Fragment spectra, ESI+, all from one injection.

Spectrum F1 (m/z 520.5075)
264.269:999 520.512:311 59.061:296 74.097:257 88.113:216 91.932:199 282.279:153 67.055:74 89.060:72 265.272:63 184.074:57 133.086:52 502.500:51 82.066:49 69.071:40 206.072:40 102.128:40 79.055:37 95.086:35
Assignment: [M+H-H2O]+ of Cer 18:1;O2/16:0, C34H67NO3 (rule-based lipid annotation). Elutes at 12.2 min.

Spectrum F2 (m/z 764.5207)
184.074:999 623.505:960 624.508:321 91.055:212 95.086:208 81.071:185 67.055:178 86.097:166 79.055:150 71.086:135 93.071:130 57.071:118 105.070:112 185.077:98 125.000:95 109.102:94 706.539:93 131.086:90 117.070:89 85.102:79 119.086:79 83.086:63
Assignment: Ion formula C43H75NO8P+; adduct and structure open. Estimated probability 0.98. Elutes at 12.2 min.

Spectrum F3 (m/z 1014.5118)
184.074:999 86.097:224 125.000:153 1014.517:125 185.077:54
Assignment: Not annotated. Elutes at 12.2 min.

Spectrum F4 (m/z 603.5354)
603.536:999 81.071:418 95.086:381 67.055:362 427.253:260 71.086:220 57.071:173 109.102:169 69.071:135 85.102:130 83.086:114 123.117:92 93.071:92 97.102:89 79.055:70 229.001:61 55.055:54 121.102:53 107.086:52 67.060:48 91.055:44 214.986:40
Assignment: Ion C39H71O4+, likely [M+H-H2O]+ of C39H72O5; structure open. Estimated probability 0.91. Elutes at 12.2 min.

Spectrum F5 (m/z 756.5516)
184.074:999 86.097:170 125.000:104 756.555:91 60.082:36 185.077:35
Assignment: [M+H]+ of PC 34:3, C42H78NO8P (rule-based lipid annotation). Sum composition; the individual chains are not resolved. Elutes at 12.3 min.

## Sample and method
Species: Homo sapiens
Acquired on: Q-Exactive
Preparation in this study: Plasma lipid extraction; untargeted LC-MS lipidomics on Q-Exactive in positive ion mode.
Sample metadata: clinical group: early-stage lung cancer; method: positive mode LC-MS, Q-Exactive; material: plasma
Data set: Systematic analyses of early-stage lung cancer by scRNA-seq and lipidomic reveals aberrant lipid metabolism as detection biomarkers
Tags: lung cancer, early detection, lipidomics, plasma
